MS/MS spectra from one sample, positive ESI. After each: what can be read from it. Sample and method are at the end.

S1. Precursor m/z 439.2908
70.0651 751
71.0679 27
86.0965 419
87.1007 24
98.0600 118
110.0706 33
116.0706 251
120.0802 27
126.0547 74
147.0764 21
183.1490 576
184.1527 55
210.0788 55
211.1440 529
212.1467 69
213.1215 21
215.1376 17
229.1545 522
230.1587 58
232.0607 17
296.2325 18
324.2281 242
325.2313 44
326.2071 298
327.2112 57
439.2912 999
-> Likely formula C22H38N4O5 ([M+H]+, ion C22H39N4O5+). Class: Polypeptides. Estimated probability 0.97. Retention 2.2 min.
Assigned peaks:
70.0651 = C4H8N+
86.0965 = C5H12N+
98.0600 = C5H8NO+
110.0706 = C5H8N3+
116.0706 = C5H10NO2+
126.0547 = C6H8NO2+
211.1440 = C11H19N2O2+
229.1545 = C11H21N2O3+
324.2281 = C17H30N3O3+
326.2071 = C16H28N3O4+
439.2912 = C22H39N4O5+ precursor
Ranked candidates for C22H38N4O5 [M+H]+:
CC(C)CC(N)C(=O)N1CCCC1C(=O)N1CCCC1C(=O)NC(CC(C)C)C(=O)O, p=0.04
CCC(C)C(NC(=O)C1CCCN1C(=O)C1CCCN1C(=O)C(N)CC(C)C)C(=O)O (in silico), p=0.04
CCC(C)C(N)C(=O)N1CCCC1C(=O)N1CCCC1C(=O)NC(C(=O)O)C(C)CC (in silico), p=0.03
CCC(C)C(N)C(=O)N1CCCC1C(=O)N1CCCC1C(=O)NC(CC(C)C)C(=O)O (in silico), p=0.03
something else, p=0.86

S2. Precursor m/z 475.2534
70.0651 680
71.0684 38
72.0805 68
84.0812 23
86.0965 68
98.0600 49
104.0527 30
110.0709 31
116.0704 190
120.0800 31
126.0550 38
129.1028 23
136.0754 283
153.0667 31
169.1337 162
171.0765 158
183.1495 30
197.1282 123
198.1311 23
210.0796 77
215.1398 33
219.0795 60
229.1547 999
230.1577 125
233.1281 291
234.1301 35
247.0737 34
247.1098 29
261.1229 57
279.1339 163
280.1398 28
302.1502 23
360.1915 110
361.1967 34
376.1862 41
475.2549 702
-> Likely formula C24H34N4O6 ([M+H]+, ion C24H35N4O6+). Class: Polypeptides. Estimated probability 0.99. Retention 2.3 min.
Assigned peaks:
70.0651 = C4H8N+
72.0805 = C4H10N+
86.0965 = C5H12N+
98.0600 = C5H8NO+
116.0704 = C5H10NO2+
136.0754 = C8H10NO+
169.1337 = C9H17N2O+
171.0765 = C7H11N2O3+
197.1282 = C10H17N2O2+
229.1547 = C11H21N2O3+
233.1281 = C13H17N2O2+
261.1229 = C14H17N2O3+
279.1339 = C14H19N2O4+
360.1915 = C19H26N3O4+
376.1862 = C19H26N3O5+ loss of C5H9NO
475.2549 = C24H35N4O6+ precursor
Ranked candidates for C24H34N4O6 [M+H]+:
CC(C)C(N)C(=O)N1CCCC1C(=O)NC(Cc1ccc(O)cc1)C(=O)N1CCCC1C(=O)O (in silico), p=0.19
something else, p=0.81

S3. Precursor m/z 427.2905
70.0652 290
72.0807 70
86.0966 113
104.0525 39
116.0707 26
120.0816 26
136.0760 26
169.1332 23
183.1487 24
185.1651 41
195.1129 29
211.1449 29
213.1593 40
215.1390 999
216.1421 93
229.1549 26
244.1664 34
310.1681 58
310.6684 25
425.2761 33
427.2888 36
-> Likely formula C21H38N4O5 ([M+H]+, ion C21H39N4O5+). Class: Polypeptides. Estimated probability 0.96. Retention 2.2 min.
Assigned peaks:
70.0652 = C4H8N+
72.0807 = C4H10N+
86.0966 = C5H12N+
185.1651 = C10H21N2O+
213.1593 = C11H21N2O2+
215.1390 = C10H19N2O3+
427.2888 = C21H39N4O5+ precursor
Ranked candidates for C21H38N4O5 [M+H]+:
CC(C)CC(NC(=O)C(N)C(C)C)C(=O)N1CCCC1C(=O)NC(C(=O)O)C(C)C, p=0.15
CCC(C)C(NC(=O)C(N)C(C)C)C(=O)N1CCCC1C(=O)NC(C(=O)O)C(C)C (in silico), p=0.07
something else, p=0.78

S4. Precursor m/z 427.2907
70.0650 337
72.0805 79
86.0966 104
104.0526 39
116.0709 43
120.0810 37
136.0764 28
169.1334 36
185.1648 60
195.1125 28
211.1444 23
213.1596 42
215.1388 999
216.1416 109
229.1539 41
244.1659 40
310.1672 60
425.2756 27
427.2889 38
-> Likely formula C21H38N4O5 ([M+H]+, ion C21H39N4O5+). Estimated probability 0.96. Retention 2.2 min.
Assigned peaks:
70.0650 = C4H8N+
72.0805 = C4H10N+
86.0966 = C5H12N+
116.0709 = C5H10NO2+
185.1648 = C10H21N2O+
213.1596 = C11H21N2O2+
215.1388 = C10H19N2O3+
229.1539 = C11H21N2O3+
244.1659 = C11H22N3O3+
427.2889 = C21H39N4O5+ precursor
Ranked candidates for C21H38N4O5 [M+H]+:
CC(C)CC(NC(=O)C(N)C(C)C)C(=O)N1CCCC1C(=O)NC(C(=O)O)C(C)C, p=0.15
CCC(C)C(NC(=O)C(N)C(C)C)C(=O)N1CCCC1C(=O)NC(C(=O)O)C(C)C (in silico), p=0.07
something else, p=0.78

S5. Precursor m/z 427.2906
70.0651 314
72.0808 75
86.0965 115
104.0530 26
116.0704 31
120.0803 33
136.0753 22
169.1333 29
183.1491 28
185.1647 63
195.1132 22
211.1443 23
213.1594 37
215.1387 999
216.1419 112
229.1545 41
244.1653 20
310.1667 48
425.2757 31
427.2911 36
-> Likely formula C21H38N4O5 ([M+H]+, ion C21H39N4O5+). Class: Polypeptides. Estimated probability 0.97. Retention 2.2 min.
Assigned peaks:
70.0651 = C4H8N+
72.0808 = C4H10N+
86.0965 = C5H12N+
185.1647 = C10H21N2O+
215.1387 = C10H19N2O3+
229.1545 = C11H21N2O3+
310.1667 = C16H24NO5+
427.2911 = C21H39N4O5+ precursor
Ranked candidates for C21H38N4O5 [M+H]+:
CC(C)CC(NC(=O)C(N)C(C)C)C(=O)N1CCCC1C(=O)NC(C(=O)O)C(C)C, p=0.15
CCC(C)C(NC(=O)C(N)C(C)C)C(=O)N1CCCC1C(=O)NC(C(=O)O)C(C)C (in silico), p=0.07
something else, p=0.78

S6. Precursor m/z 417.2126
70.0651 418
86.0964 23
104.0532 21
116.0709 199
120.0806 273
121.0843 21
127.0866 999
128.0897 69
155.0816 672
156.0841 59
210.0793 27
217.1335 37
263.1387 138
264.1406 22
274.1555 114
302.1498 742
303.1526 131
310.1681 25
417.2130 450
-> Likely formula C21H28N4O5 ([M+H]+, ion C21H29N4O5+). Class: Polypeptides. Estimated probability 0.99. Retention 2.2 min.
Assigned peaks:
70.0651 = C4H8N+
116.0709 = C5H10NO2+
120.0806 = C8H10N+
127.0866 = C6H11N2O+
155.0816 = C7H11N2O2+
263.1387 = C14H19N2O3+
274.1555 = C15H20N3O2+
302.1498 = C16H20N3O3+
417.2130 = C21H29N4O5+ precursor
Ranked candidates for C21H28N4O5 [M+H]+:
NCC(=O)N1CCCC1C(=O)NC(Cc1ccccc1)C(=O)N1CCCC1C(=O)O (in silico), p=0.21
something else, p=0.79

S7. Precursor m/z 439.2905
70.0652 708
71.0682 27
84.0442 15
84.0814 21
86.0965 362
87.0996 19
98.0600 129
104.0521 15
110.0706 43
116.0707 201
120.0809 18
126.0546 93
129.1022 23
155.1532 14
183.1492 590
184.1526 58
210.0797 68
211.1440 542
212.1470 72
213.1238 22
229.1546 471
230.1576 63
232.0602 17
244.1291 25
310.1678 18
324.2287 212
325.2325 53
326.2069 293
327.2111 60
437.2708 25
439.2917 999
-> Likely formula C22H38N4O5 ([M+H]+, ion C22H39N4O5+). Class: Polypeptides. Estimated probability 0.95. Retention 2.2 min.
Assigned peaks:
70.0652 = C4H8N+
86.0965 = C5H12N+
98.0600 = C5H8NO+
110.0706 = C5H8N3+
116.0707 = C5H10NO2+
126.0546 = C6H8NO2+
211.1440 = C11H19N2O2+
229.1546 = C11H21N2O3+
324.2287 = C17H30N3O3+
326.2069 = C16H28N3O4+
439.2917 = C22H39N4O5+ precursor
Ranked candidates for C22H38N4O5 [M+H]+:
CC(C)CC(N)C(=O)N1CCCC1C(=O)NC(CC(C)C)C(=O)N1CCCC1C(=O)O (in silico), p=0.07
CCC(C)C(N)C(=O)N1CCCC1C(=O)NC(CC(C)C)C(=O)N1CCCC1C(=O)O (in silico), p=0.04
CCC(C)C(NC(=O)C1CCCN1C(=O)C(N)CC(C)C)C(=O)N1CCCC1C(=O)O (in silico), p=0.03
something else, p=0.86

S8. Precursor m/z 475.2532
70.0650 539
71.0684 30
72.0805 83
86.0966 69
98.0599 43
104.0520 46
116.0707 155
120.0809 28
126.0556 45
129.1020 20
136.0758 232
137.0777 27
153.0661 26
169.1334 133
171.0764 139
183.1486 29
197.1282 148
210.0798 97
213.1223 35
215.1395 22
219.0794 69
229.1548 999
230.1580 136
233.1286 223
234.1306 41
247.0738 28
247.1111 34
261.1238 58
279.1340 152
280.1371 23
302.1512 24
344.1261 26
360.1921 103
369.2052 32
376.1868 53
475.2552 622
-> Likely formula C24H34N4O6 ([M+H]+, ion C24H35N4O6+). Class: Polypeptides. Estimated probability 0.99. Retention 2.2 min.
Assigned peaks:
70.0650 = C4H8N+
72.0805 = C4H10N+
86.0966 = C5H12N+
98.0599 = C5H8NO+
116.0707 = C5H10NO2+
126.0556 = C6H8NO2+
136.0758 = C8H10NO+
169.1334 = C9H17N2O+
171.0764 = C7H11N2O3+
197.1282 = C10H17N2O2+
229.1548 = C11H21N2O3+
233.1286 = C13H17N2O2+
261.1238 = C14H17N2O3+
279.1340 = C14H19N2O4+
360.1921 = C19H26N3O4+
376.1868 = C19H26N3O5+ loss of C5H9NO
475.2552 = C24H35N4O6+ precursor
Ranked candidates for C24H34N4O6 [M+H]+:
CC(C)C(N)C(=O)N1CCCC1C(=O)NC(Cc1ccc(O)cc1)C(=O)N1CCCC1C(=O)O (in silico), p=0.19
something else, p=0.81

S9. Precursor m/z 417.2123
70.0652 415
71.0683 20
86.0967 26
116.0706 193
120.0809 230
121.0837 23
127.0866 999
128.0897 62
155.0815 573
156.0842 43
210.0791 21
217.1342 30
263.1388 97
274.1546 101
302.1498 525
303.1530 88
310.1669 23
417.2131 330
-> Likely formula C21H28N4O5 ([M+H]+, ion C21H29N4O5+). Class: Polypeptides. Estimated probability 0.99. Retention 2.2 min.
Assigned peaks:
70.0652 = C4H8N+
116.0706 = C5H10NO2+
120.0809 = C8H10N+
127.0866 = C6H11N2O+
155.0815 = C7H11N2O2+
263.1388 = C14H19N2O3+
274.1546 = C15H20N3O2+
302.1498 = C16H20N3O3+
417.2131 = C21H29N4O5+ precursor
Ranked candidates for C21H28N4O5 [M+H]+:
NCC(=O)N1CCCC1C(=O)NC(Cc1ccccc1)C(=O)N1CCCC1C(=O)O (in silico), p=0.21
something else, p=0.79

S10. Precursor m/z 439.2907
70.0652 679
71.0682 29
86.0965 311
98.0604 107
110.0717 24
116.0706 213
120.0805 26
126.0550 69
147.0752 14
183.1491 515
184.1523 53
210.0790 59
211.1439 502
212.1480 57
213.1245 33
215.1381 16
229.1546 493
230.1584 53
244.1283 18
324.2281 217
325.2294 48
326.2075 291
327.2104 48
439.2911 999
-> Likely formula C22H38N4O5 ([M+H]+, ion C22H39N4O5+). Class: Polypeptides. Estimated probability 0.98. Retention 2.2 min.
Assigned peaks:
70.0652 = C4H8N+
86.0965 = C5H12N+
98.0604 = C5H8NO+
116.0706 = C5H10NO2+
126.0550 = C6H8NO2+
211.1439 = C11H19N2O2+
213.1245 = C10H17N2O3+
229.1546 = C11H21N2O3+
324.2281 = C17H30N3O3+
326.2075 = C16H28N3O4+
439.2911 = C22H39N4O5+ precursor
Ranked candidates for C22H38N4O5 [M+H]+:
CC(C)CC(N)C(=O)N1CCCC1C(=O)N1CCCC1C(=O)NC(CC(C)C)C(=O)O, p=0.04
CCC(C)C(NC(=O)C1CCCN1C(=O)C1CCCN1C(=O)C(N)CC(C)C)C(=O)O (in silico), p=0.04
CCC(C)C(N)C(=O)N1CCCC1C(=O)N1CCCC1C(=O)NC(C(=O)O)C(C)CC (in silico), p=0.03
CCC(C)C(N)C(=O)N1CCCC1C(=O)N1CCCC1C(=O)NC(CC(C)C)C(=O)O (in silico), p=0.03
something else, p=0.86

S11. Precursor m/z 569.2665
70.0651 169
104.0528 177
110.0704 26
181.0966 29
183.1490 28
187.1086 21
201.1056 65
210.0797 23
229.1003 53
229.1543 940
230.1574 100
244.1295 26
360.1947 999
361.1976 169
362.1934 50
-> No annotation. Retention 2.2 min.

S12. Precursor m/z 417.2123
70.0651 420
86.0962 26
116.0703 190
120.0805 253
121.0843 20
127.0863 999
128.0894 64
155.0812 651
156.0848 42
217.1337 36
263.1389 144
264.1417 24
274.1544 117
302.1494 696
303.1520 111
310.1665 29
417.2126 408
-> Likely formula C21H28N4O5 ([M+H]+, ion C21H29N4O5+). Class: Polypeptides. Estimated probability 0.99. Retention 2.2 min.
Assigned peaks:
70.0651 = C4H8N+
116.0703 = C5H10NO2+
120.0805 = C8H10N+
127.0863 = C6H11N2O+
155.0812 = C7H11N2O2+
263.1389 = C14H19N2O3+
274.1544 = C15H20N3O2+
302.1494 = C16H20N3O3+
417.2126 = C21H29N4O5+ precursor
Ranked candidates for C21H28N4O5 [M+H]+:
NCC(=O)N1CCCC1C(=O)NC(Cc1ccccc1)C(=O)N1CCCC1C(=O)O (in silico), p=0.21
something else, p=0.79

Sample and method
Organism or sample type: Burkholderia
Mass spectrometer: impact
Treatment: untreated control
Medium: LB
Data set: Burkholderia trimethoprim LB
